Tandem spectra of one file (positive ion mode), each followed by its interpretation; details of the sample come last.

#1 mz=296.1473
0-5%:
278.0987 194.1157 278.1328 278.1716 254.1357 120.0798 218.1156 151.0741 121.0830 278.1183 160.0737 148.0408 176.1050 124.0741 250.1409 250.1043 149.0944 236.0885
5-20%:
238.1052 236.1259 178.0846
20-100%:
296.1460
Composition C15H22NO5+; not identified further. Confidence 0.99. Retention 1.6 min.
Peak assignments: 296.1460 = C15H22NO5+ precursor | 254.1357 = C13H20NO4+ (loss of C2H2O) | 250.1409 = C14H20NO3+ (loss of CH2O2) | 250.1043 = C13H16NO4+ (loss of C2H6O) | 238.1052 = C12H16NO4+ (loss of C3H6O) | 236.1259 = C13H18NO3+ (loss of C2H4O2) | 218.1156 = C13H16NO2+ (loss of C2H6O3) | 194.1157 = C11H16NO2+ | 178.0846 = C10H12NO2+ | 176.1050 = C11H14NO+ | 160.0737 = C10H10NO+ | 151.0741 = C9H11O2+ | 149.0944 = C10H13O+ | 124.0741 = C7H10NO+ | 120.0798 = C8H10N+

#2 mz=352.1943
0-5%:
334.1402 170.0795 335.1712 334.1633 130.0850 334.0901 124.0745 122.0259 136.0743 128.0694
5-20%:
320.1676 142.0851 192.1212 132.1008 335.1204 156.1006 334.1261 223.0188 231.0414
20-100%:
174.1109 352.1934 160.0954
Likely formula C15H29NO8 ([M+H]+, ion C15H30NO8+). Confidence 0.96. Retention 1.7 min.
Peak assignments: 352.1934 = C15H30NO8+ precursor | 320.1676 = C14H26NO7+ (loss of CH4O) | 192.1212 = C8H18NO4+ | 174.1109 = C8H16NO3+ | 170.0795 = C8H12NO3+ | 160.0954 = C7H14NO3+ | 156.1006 = C8H14NO2+ | 142.0851 = C7H12NO2+ | 132.1008 = C6H14NO2+ | 130.0850 = C6H12NO2+

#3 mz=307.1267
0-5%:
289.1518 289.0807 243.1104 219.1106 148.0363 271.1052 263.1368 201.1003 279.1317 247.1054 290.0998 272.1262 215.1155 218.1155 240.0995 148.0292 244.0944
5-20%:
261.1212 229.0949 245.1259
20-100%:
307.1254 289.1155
Composition C15H19N2O5+; not identified further. Confidence 1.00. Retention 1.7 min.
Peak assignments: 307.1254 = C15H19N2O5+ precursor | 290.0998 = C15H16NO5+ (loss of NH3) | 289.1155 = C15H17N2O4+ (loss of H2O) | 279.1317 = C14H19N2O4+ (loss of CO) | 271.1052 = C15H15N2O3+ (loss of 2 H2O) | 263.1368 = C14H19N2O3+ (loss of CO2) | 261.1212 = C14H17N2O3+ (loss of CH2O2) | 247.1054 = C13H15N2O3+ (loss of C2H4O2) | 245.1259 = C14H17N2O2+ (loss of CH2O3) | 243.1104 = C14H15N2O2+ (loss of CH2O2 + H2O) | 229.0949 = C13H13N2O2+ (loss of C2H6O3) | 219.1106 = C12H15N2O2+ (loss of C3H4O3) | 215.1155 = C13H15N2O+ (loss of C2H4O4) | 201.1003 = C12H13N2O+

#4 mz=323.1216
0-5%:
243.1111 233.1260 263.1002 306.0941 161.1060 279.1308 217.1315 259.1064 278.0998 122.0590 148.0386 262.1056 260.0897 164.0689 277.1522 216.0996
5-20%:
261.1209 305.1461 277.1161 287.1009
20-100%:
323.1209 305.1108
Composition C15H19N2O6+; not identified further. Confidence 0.99. Retention 1.7 min.
Peak assignments: 323.1209 = C15H19N2O6+ precursor | 306.0941 = C15H16NO6+ (loss of NH3) | 305.1108 = C15H17N2O5+ (loss of H2O) | 287.1009 = C15H15N2O4+ (loss of 2 H2O) | 279.1308 = C14H19N2O4+ (loss of CO2) | 278.0998 = C14H16NO5+ (loss of CH3NO) | 277.1161 = C14H17N2O4+ (loss of CH2O2) | 263.1002 = C13H15N2O4+ (loss of C2H4O2) | 262.1056 = C14H16NO4+ (loss of CH3NO2) | 261.1209 = C14H17N2O3+ (loss of CH2O3) | 260.0897 = C14H14NO4+ (loss of CH5NO2) | 259.1064 = C14H15N2O3+ (loss of CH2O2 + H2O) | 243.1111 = C14H15N2O2+ (loss of CH4O4) | 233.1260 = C13H17N2O2+ (loss of C2H2O4) | 217.1315 = C13H17N2O+ | 216.0996 = C13H14NO2+ | 164.0689 = C9H10NO2+ | 161.1060 = C10H13N2+ | 148.0386 = C8H6NO2+ | 122.0590 = C7H8NO+

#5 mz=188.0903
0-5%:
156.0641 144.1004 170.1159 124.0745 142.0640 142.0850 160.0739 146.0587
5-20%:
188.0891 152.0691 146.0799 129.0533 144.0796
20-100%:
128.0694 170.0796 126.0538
Likely formula C8H13NO4 ([M+H]+, ion C8H14NO4+). Confidence 0.73. Retention 1.7 min.
Peak assignments: 188.0891 = C8H14NO4+ precursor | 170.0796 = C8H12NO3+ (loss of H2O) | 156.0641 = C7H10NO3+ (loss of CH4O) | 152.0691 = C8H10NO2+ (loss of 2 H2O) | 146.0799 = C6H12NO3+ (loss of C2H2O) | 144.1004 = C7H14NO2+ (loss of CO2) | 129.0533 = C6H9O3+ (loss of C2H5NO) | 128.0694 = C6H10NO2+ (loss of C2H4O2) | 126.0538 = C6H8NO2+ (loss of C2H6O2)

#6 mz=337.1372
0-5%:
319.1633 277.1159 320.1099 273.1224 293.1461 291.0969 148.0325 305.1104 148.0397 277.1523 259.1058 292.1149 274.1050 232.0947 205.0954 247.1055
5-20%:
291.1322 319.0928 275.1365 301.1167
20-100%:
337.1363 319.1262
Ion formula probably C16H21N2O6+. Confidence 0.85. Retention 1.8 min.
Peak assignments: 337.1363 = C16H21N2O6+ precursor | 320.1099 = C16H18NO6+ (loss of NH3) | 319.1262 = C16H19N2O5+ (loss of H2O) | 305.1104 = C15H17N2O5+ (loss of CH4O) | 293.1461 = C15H21N2O4+ (loss of CO2) | 292.1149 = C15H18NO5+ (loss of CH3NO) | 291.1322 = C15H19N2O4+ (loss of CH2O2) | 277.1159 = C14H17N2O4+ (loss of C2H4O2) | 275.1365 = C15H19N2O3+ (loss of CH2O3) | 274.1050 = C15H16NO4+ (loss of CH5NO2) | 259.1058 = C14H15N2O3+ (loss of C2H6O3) | 247.1055 = C13H15N2O3+ (loss of C3H6O3) | 232.0947 = C13H14NO3+ | 205.0954 = C11H13N2O2+

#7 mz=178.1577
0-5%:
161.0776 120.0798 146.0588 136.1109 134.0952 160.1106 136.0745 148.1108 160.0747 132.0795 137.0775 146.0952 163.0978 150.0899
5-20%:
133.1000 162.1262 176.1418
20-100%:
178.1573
Likely formula C12H19N ([M+H]+, ion C12H20N+). Class: Benzene and substituted derivatives. Confidence 0.97. Retention 1.8 min.
Peak assignments: 178.1573 = C12H20N+ precursor | 162.1262 = C11H16N+ (loss of CH4) | 148.1108 = C10H14N+ (loss of C2H6) | 136.1109 = C9H14N+ (loss of C3H6) | 134.0952 = C9H12N+ (loss of C3H8) | 133.1000 = C10H13+ (loss of C2H7N) | 120.0798 = C8H10N+ (loss of C4H10)
Chance of each structure for C12H19N [M+H]+: 0.30 2,6-Diisopropylaniline, CC(C)c1cccc(C(C)C)c1N | 0.70 not listed

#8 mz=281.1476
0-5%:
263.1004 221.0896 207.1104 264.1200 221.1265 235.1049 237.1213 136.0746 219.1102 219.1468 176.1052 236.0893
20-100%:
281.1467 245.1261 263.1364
Composition C14H21N2O4+; not identified further. Confidence 0.99. Retention 1.8 min.
Peak assignments: 281.1467 = C14H21N2O4+ precursor | 264.1200 = C14H18NO4+ (loss of NH3) | 263.1364 = C14H19N2O3+ (loss of H2O) | 245.1261 = C14H17N2O2+ (loss of 2 H2O) | 221.0896 = C11H13N2O3+ (loss of C3H8O) | 207.1104 = C11H15N2O2+ (loss of C3H6O2)
Chance of each structure for C14H20N2O4 [M+H]+: 0.16 NCCCC(NC(Cc1ccccc1)C(=O)O)C(=O)O | 0.09 2,5-bis(propylamino)terephthalic acid, CCCNc1cc(C(=O)O)c(NCCC)cc1C(=O)O | 0.75 not listed

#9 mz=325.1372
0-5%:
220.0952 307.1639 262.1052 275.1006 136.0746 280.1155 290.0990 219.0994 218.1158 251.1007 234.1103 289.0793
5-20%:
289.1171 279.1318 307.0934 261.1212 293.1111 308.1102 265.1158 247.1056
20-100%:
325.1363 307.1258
Likely formula C15H20N2O6 ([M+H]+, ion C15H21N2O6+). Confidence 0.78. Retention 1.8 min.
Peak assignments: 325.1363 = C15H21N2O6+ precursor | 308.1102 = C15H18NO6+ (loss of NH3) | 307.1258 = C15H19N2O5+ (loss of H2O) | 293.1111 = C14H17N2O5+ (loss of CH4O) | 290.0990 = C15H16NO5+ (loss of H2O + NH3) | 280.1155 = C14H18NO5+ (loss of CH3NO) | 279.1318 = C14H19N2O4+ (loss of CH2O2) | 275.1006 = C14H15N2O4+ (loss of CH6O2) | 265.1158 = C13H17N2O4+ (loss of C2H4O2) | 262.1052 = C14H16NO4+ (loss of CH5NO2) | 261.1212 = C14H17N2O3+ (loss of CH2O2 + H2O) | 251.1007 = C12H15N2O4+ (loss of C3H6O2) | 247.1056 = C13H15N2O3+ (loss of C2H6O3) | 234.1103 = C13H16NO3+ (loss of C2H5NO3) | 220.0952 = C12H14NO3+ | 219.0994 = C13H15O3+ | 218.1158 = C13H16NO2+ | 136.0746 = C8H10NO+

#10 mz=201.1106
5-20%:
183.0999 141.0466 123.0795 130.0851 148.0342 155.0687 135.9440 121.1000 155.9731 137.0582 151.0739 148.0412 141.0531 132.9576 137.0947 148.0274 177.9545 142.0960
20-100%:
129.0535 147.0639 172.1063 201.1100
Composition C10H17O4+; not identified further. Confidence 0.99. Retention 1.8 min.
Peak assignments: 201.1100 = C10H17O4+ precursor | 183.0999 = C10H15O3+ (loss of H2O) | 155.0687 = C8H11O3+ (loss of C2H6O) | 151.0739 = C9H11O2+ (loss of CH6O2) | 147.0639 = C6H11O4+ (loss of C4H6) | 141.0531 = C7H9O3+ (loss of C3H8O) | 137.0947 = C9H13O+ (loss of CH2O2 + H2O) | 137.0582 = C8H9O2+ (loss of C2H8O2) | 129.0535 = C6H9O3+ (loss of C4H8O) | 123.0795 = C8H11O+ (loss of C2H6O3) | 121.1000 = C9H13+ (loss of CH4O4)

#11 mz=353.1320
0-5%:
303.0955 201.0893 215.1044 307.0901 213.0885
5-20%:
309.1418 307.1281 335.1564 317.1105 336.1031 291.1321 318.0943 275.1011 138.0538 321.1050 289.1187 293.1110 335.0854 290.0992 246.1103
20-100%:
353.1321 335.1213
Ion formula probably C16H21N2O7+. Confidence 0.90. Retention 1.9 min.
Peak assignments: 353.1321 = C16H21N2O7+ precursor | 335.1213 = C16H19N2O6+ (loss of H2O) | 321.1050 = C15H17N2O6+ (loss of CH4O) | 318.0943 = C16H16NO6+ (loss of H2O + NH3) | 317.1105 = C16H17N2O5+ (loss of 2 H2O) | 309.1418 = C15H21N2O5+ (loss of CO2) | 307.0901 = C14H15N2O6+ (loss of C2H6O) | 303.0955 = C15H15N2O5+ (loss of CH6O2) | 293.1110 = C14H17N2O5+ (loss of C2H4O2) | 291.1321 = C15H19N2O4+ (loss of CH2O3) | 290.0992 = C15H16NO5+ (loss of CH5NO2) | 275.1011 = C14H15N2O4+ (loss of C2H6O3) | 246.1103 = C14H16NO3+ | 215.1044 = C14H15O2+ | 213.0885 = C14H13O2+ | 201.0893 = C13H13O2+ | 138.0538 = C7H8NO2+

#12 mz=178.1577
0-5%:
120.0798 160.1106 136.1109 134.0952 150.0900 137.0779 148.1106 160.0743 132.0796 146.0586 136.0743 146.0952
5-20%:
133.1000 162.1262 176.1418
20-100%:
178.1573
Likely formula C12H19N ([M+H]+, ion C12H20N+). Class: Benzene and substituted derivatives. Confidence 0.98. Retention 1.9 min.
Peak assignments: 178.1573 = C12H20N+ precursor | 162.1262 = C11H16N+ (loss of CH4) | 148.1106 = C10H14N+ (loss of C2H6) | 136.1109 = C9H14N+ (loss of C3H6) | 134.0952 = C9H12N+ (loss of C3H8) | 133.1000 = C10H13+ (loss of C2H7N) | 120.0798 = C8H10N+ (loss of C4H10)
Chance of each structure for C12H19N [M+H]+: 0.31 2,6-Diisopropylaniline, CC(C)c1cccc(C(C)C)c1N | 0.69 not listed

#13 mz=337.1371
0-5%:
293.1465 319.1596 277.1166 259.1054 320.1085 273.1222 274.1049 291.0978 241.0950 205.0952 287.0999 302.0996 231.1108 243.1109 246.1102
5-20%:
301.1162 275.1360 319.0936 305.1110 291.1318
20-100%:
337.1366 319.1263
Ion formula probably C16H21N2O6+. Confidence 0.85. Retention 1.9 min.
Peak assignments: 337.1366 = C16H21N2O6+ precursor | 319.1263 = C16H19N2O5+ (loss of H2O) | 305.1110 = C15H17N2O5+ (loss of CH4O) | 302.0996 = C16H16NO5+ (loss of H2O + NH3) | 301.1162 = C16H17N2O4+ (loss of 2 H2O) | 293.1465 = C15H21N2O4+ (loss of CO2) | 291.1318 = C15H19N2O4+ (loss of CH2O2) | 287.0999 = C15H15N2O4+ (loss of CH6O2) | 277.1166 = C14H17N2O4+ (loss of C2H4O2) | 275.1360 = C15H19N2O3+ (loss of CH2O3) | 274.1049 = C15H16NO4+ (loss of CH5NO2) | 259.1054 = C14H15N2O3+ (loss of C2H6O3) | 246.1102 = C14H16NO3+ (loss of C2H5NO3) | 243.1109 = C14H15N2O2+ (loss of C2H6O4) | 241.0950 = C14H13N2O2+ (loss of C2H8O4) | 231.1108 = C13H15N2O2+ | 205.0952 = C11H13N2O2+

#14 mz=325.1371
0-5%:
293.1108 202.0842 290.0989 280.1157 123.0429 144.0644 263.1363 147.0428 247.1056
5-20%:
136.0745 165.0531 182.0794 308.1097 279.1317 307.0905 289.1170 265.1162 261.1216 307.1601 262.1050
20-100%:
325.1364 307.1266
Likely formula C15H20N2O6 ([M+H]+, ion C15H21N2O6+). Class: Carboxylic acids and derivatives. Confidence 0.95. Retention 1.9 min.
Peak assignments: 325.1364 = C15H21N2O6+ precursor | 308.1097 = C15H18NO6+ (loss of NH3) | 307.1266 = C15H19N2O5+ (loss of H2O) | 293.1108 = C14H17N2O5+ (loss of CH4O) | 290.0989 = C15H16NO5+ (loss of H2O + NH3) | 280.1157 = C14H18NO5+ (loss of CH3NO) | 279.1317 = C14H19N2O4+ (loss of CH2O2) | 265.1162 = C13H17N2O4+ (loss of C2H4O2) | 263.1363 = C14H19N2O3+ (loss of CH2O3) | 262.1050 = C14H16NO4+ (loss of CH5NO2) | 261.1216 = C14H17N2O3+ (loss of CH2O2 + H2O) | 247.1056 = C13H15N2O3+ (loss of C2H6O3) | 202.0842 = C12H12NO2+ | 182.0794 = C9H12NO3+ | 165.0531 = C9H9O3+ | 147.0428 = C9H7O2+ | 144.0644 = C6H10NO3+ | 136.0745 = C8H10NO+ | 123.0429 = C7H7O2+

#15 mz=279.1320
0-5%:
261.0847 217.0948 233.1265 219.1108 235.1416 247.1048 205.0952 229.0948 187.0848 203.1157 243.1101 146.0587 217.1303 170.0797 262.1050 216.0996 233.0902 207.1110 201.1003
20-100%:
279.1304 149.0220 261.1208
Composition C14H19N2O4+; not identified further. May be an in-source fragment. Confidence 0.95. Retention 2.0 min.
Peak assignments: 279.1304 = C14H19N2O4+ precursor | 261.1208 = C14H17N2O3+ (loss of H2O) | 247.1048 = C13H15N2O3+ (loss of CH4O) | 243.1101 = C14H15N2O2+ (loss of 2 H2O) | 235.1416 = C13H19N2O2+ (loss of CO2) | 233.1265 = C13H17N2O2+ (loss of CH2O2) | 229.0948 = C13H13N2O2+ (loss of CH6O2) | 219.1108 = C12H15N2O2+ (loss of C2H4O2) | 217.0948 = C12H13N2O2+ (loss of C2H6O2) | 205.0952 = C11H13N2O2+ (loss of C3H6O2) | 203.1157 = C12H15N2O+ (loss of C2H4O3) | 187.0848 = C11H11N2O+ (loss of C3H8O3) | 170.0797 = C8H12NO3+ | 149.0220 = C8H5O3+ | 146.0587 = C9H8NO+

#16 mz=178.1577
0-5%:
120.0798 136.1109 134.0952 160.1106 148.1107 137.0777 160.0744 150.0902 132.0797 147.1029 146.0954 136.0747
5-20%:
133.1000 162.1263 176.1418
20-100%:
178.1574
Likely formula C12H19N ([M+H]+, ion C12H20N+). Confidence 0.98. Retention 2.0 min.
Peak assignments: 178.1574 = C12H20N+ precursor | 162.1263 = C11H16N+ (loss of CH4) | 148.1107 = C10H14N+ (loss of C2H6) | 136.1109 = C9H14N+ (loss of C3H6) | 134.0952 = C9H12N+ (loss of C3H8) | 133.1000 = C10H13+ (loss of C2H7N) | 120.0798 = C8H10N+ (loss of C4H10)
Chance of each structure for C12H19N [M+H]+: 0.31 2,6-Diisopropylaniline, CC(C)c1cccc(C(C)C)c1N | 0.69 not listed

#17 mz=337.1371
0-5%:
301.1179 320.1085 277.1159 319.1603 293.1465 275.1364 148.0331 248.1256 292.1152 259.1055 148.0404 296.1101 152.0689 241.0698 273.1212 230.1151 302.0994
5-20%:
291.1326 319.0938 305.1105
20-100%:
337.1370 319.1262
Composition C16H21N2O6+; not identified further. Confidence 0.99. Retention 2.0 min.
Peak assignments: 337.1370 = C16H21N2O6+ precursor | 319.1262 = C16H19N2O5+ (loss of H2O) | 305.1105 = C15H17N2O5+ (loss of CH4O) | 302.0994 = C16H16NO5+ (loss of H2O + NH3) | 296.1101 = C14H18NO6+ (loss of C2H3N) | 293.1465 = C15H21N2O4+ (loss of CO2) | 292.1152 = C15H18NO5+ (loss of CH3NO) | 277.1159 = C14H17N2O4+ (loss of C2H4O2) | 275.1364 = C15H19N2O3+ (loss of CH2O3) | 273.1212 = C15H17N2O3+ (loss of CH2O2 + H2O) | 259.1055 = C14H15N2O3+ (loss of C2H6O3) | 248.1256 = C14H18NO3+ (loss of C2H3NO3) | 230.1151 = C14H16NO2+ | 152.0689 = C8H10NO2+

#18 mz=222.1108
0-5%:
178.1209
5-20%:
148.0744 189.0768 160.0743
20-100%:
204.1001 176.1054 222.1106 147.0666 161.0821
Composition C12H16NO3+; not identified further. Confidence 1.00. Retention 2.0 min.
Peak assignments: 222.1106 = C12H16NO3+ precursor | 204.1001 = C12H14NO2+ (loss of H2O) | 176.1054 = C11H14NO+ (loss of CH2O2) | 161.0821 = C10H11NO+• | 160.0743 = C10H10NO+ (loss of C2H6O2) | 148.0744 = C9H10NO+ (loss of C3H6O2) | 147.0666 = C9H9NO+•

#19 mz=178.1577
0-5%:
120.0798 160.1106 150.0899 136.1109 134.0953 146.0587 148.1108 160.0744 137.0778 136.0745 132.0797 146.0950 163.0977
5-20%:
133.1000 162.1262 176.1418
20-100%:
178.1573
Likely formula C12H19N ([M+H]+, ion C12H20N+). Class: Benzene and substituted derivatives. Confidence 0.98. Retention 2.1 min.
Peak assignments: 178.1573 = C12H20N+ precursor | 162.1262 = C11H16N+ (loss of CH4) | 148.1108 = C10H14N+ (loss of C2H6) | 136.1109 = C9H14N+ (loss of C3H6) | 134.0953 = C9H12N+ (loss of C3H8) | 133.1000 = C10H13+ (loss of C2H7N) | 120.0798 = C8H10N+ (loss of C4H10)
Chance of each structure for C12H19N [M+H]+: 0.31 2,6-Diisopropylaniline, CC(C)c1cccc(C(C)C)c1N | 0.69 not listed

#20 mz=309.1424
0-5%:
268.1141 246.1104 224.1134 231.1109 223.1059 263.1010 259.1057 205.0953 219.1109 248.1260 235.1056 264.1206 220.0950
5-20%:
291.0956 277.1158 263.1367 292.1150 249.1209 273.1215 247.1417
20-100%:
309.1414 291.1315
Composition C15H21N2O5+; not identified further. Confidence 1.00. Retention 2.1 min.
Peak assignments: 309.1414 = C15H21N2O5+ precursor | 292.1150 = C15H18NO5+ (loss of NH3) | 291.1315 = C15H19N2O4+ (loss of H2O) | 277.1158 = C14H17N2O4+ (loss of CH4O) | 273.1215 = C15H17N2O3+ (loss of 2 H2O) | 264.1206 = C14H18NO4+ (loss of CH3NO) | 263.1367 = C14H19N2O3+ (loss of CH2O2) | 263.1010 = C13H15N2O4+ (loss of C2H6O) | 259.1057 = C14H15N2O3+ (loss of CH6O2) | 249.1209 = C13H17N2O3+ (loss of C2H4O2) | 248.1260 = C14H18NO3+ (loss of CH3NO2) | 247.1417 = C14H19N2O2+ (loss of CH2O3) | 246.1104 = C14H16NO3+ (loss of CH5NO2) | 235.1056 = C12H15N2O3+ (loss of C3H6O2) | 231.1109 = C13H15N2O2+ (loss of C2H6O3) | 224.1134 = C11H16N2O3+• | 223.1059 = C11H15N2O3+ (loss of C4H6O2) | 220.0950 = C12H14NO3+ (loss of C3H7NO2) | 219.1109 = C12H15N2O2+ (loss of C3H6O3) | 205.0953 = C11H13N2O2+

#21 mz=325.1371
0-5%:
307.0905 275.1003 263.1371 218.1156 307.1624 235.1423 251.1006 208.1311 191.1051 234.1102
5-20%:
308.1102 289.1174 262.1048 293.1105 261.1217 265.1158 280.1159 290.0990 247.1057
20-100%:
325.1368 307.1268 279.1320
Composition C15H21N2O6+; not identified further. Confidence 0.99. Retention 2.1 min.
Peak assignments: 325.1368 = C15H21N2O6+ precursor | 308.1102 = C15H18NO6+ (loss of NH3) | 307.1268 = C15H19N2O5+ (loss of H2O) | 293.1105 = C14H17N2O5+ (loss of CH4O) | 290.0990 = C15H16NO5+ (loss of H2O + NH3) | 280.1159 = C14H18NO5+ (loss of CH3NO) | 279.1320 = C14H19N2O4+ (loss of CH2O2) | 275.1003 = C14H15N2O4+ (loss of CH6O2) | 265.1158 = C13H17N2O4+ (loss of C2H4O2) | 263.1371 = C14H19N2O3+ (loss of CH2O3) | 262.1048 = C14H16NO4+ (loss of CH5NO2) | 261.1217 = C14H17N2O3+ (loss of CH2O2 + H2O) | 251.1006 = C12H15N2O4+ (loss of C3H6O2) | 247.1057 = C13H15N2O3+ (loss of C2H6O3) | 235.1423 = C13H19N2O2+ (loss of C2H2O4) | 234.1102 = C13H16NO3+ (loss of C2H5NO3) | 218.1156 = C13H16NO2+ | 208.1311 = C12H18NO2+ | 191.1051 = C12H15O2+

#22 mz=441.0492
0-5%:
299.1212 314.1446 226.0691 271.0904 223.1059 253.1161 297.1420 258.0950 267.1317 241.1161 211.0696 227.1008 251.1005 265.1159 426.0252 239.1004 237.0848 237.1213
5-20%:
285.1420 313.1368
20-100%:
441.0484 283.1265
Not annotated. Retention 2.1 min.

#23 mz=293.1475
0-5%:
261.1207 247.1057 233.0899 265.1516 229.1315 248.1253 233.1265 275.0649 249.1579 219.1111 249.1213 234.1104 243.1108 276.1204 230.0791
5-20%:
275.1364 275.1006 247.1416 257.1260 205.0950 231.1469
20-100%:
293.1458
Composition C15H21N2O4+; not identified further. Confidence 1.00. Retention 2.1 min.
Peak assignments: 293.1458 = C15H21N2O4+ precursor | 276.1204 = C15H18NO4+ (loss of NH3) | 275.1364 = C15H19N2O3+ (loss of H2O) | 265.1516 = C14H21N2O3+ (loss of CO) | 261.1207 = C14H17N2O3+ (loss of CH4O) | 257.1260 = C15H17N2O2+ (loss of 2 H2O) | 249.1579 = C14H21N2O2+ (loss of CO2) | 249.1213 = C13H17N2O3+ (loss of C2H4O) | 248.1253 = C14H18NO3+ (loss of CH3NO) | 247.1416 = C14H19N2O2+ (loss of CH2O2) | 247.1057 = C13H15N2O3+ (loss of C2H6O) | 243.1108 = C14H15N2O2+ (loss of CH6O2) | 234.1104 = C13H16NO3+ (loss of C2H5NO) | 233.1265 = C13H17N2O2+ (loss of C2H4O2) | 233.0899 = C12H13N2O3+ (loss of C3H8O) | 231.1469 = C14H19N2O+ (loss of CH2O3) | 230.0791 = C13H12NO3+ (loss of C2H9NO) | 229.1315 = C14H17N2O+ (loss of CH2O2 + H2O) | 219.1111 = C12H15N2O2+ (loss of C3H6O2) | 205.0950 = C11H13N2O2+ (loss of C4H8O2)

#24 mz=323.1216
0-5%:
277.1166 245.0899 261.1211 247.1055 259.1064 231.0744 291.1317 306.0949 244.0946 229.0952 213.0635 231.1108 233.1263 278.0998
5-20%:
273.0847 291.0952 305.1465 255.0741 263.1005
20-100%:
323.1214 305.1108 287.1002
Likely formula C15H18N2O6 ([M+H]+, ion C15H19N2O6+). Confidence 0.90. Retention 2.2 min.
Peak assignments: 323.1214 = C15H19N2O6+ precursor | 306.0949 = C15H16NO6+ (loss of NH3) | 305.1108 = C15H17N2O5+ (loss of H2O) | 291.0952 = C14H15N2O5+ (loss of CH4O) | 287.1002 = C15H15N2O4+ (loss of 2 H2O) | 278.0998 = C14H16NO5+ (loss of CH3NO) | 277.1166 = C14H17N2O4+ (loss of CH2O2) | 273.0847 = C14H13N2O4+ (loss of CH6O2) | 263.1005 = C13H15N2O4+ (loss of C2H4O2) | 261.1211 = C14H17N2O3+ (loss of CH2O3) | 259.1064 = C14H15N2O3+ (loss of CH2O2 + H2O) | 255.0741 = C14H11N2O3+ (loss of CH8O3) | 247.1055 = C13H15N2O3+ (loss of C2H4O3) | 245.0899 = C13H13N2O3+ (loss of C2H6O3) | 244.0946 = C14H14NO3+ (loss of CH5NO3) | 233.1263 = C13H17N2O2+ (loss of C2H2O4) | 231.1108 = C13H15N2O2+ (loss of C2H4O4) | 231.0744 = C12H11N2O3+ (loss of C3H8O3) | 229.0952 = C13H13N2O2+ (loss of C2H6O4) | 213.0635 = C12H9N2O2+

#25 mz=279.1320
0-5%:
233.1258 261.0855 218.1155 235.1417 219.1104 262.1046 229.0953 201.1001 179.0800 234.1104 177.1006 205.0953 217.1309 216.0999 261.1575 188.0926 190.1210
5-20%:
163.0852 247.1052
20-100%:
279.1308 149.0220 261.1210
Composition C14H19N2O4+; not identified further. Confidence 0.95. Retention 2.2 min.
Peak assignments: 279.1308 = C14H19N2O4+ precursor | 262.1046 = C14H16NO4+ (loss of NH3) | 261.1210 = C14H17N2O3+ (loss of H2O) | 247.1052 = C13H15N2O3+ (loss of CH4O) | 235.1417 = C13H19N2O2+ (loss of CO2) | 234.1104 = C13H16NO3+ (loss of CH3NO) | 233.1258 = C13H17N2O2+ (loss of CH2O2) | 229.0953 = C13H13N2O2+ (loss of CH6O2) | 219.1104 = C12H15N2O2+ (loss of C2H4O2) | 218.1155 = C13H16NO2+ (loss of CH3NO2) | 217.1309 = C13H17N2O+ (loss of CH2O3) | 216.0999 = C13H14NO2+ (loss of CH5NO2) | 205.0953 = C11H13N2O2+ (loss of C3H6O2) | 201.1001 = C12H13N2O+ (loss of C2H6O3) | 179.0800 = C9H11N2O2+ | 177.1006 = C10H13N2O+ | 163.0852 = C9H11N2O+ | 149.0220 = C8H5O3+

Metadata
Acquired on: Orbitrap Fusion
Preparation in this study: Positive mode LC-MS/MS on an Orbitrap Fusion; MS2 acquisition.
Method: positive mode, MS2, Orbitrap Fusion
Title: DOM Interlab-LCMS 2021 - lab20
Accession: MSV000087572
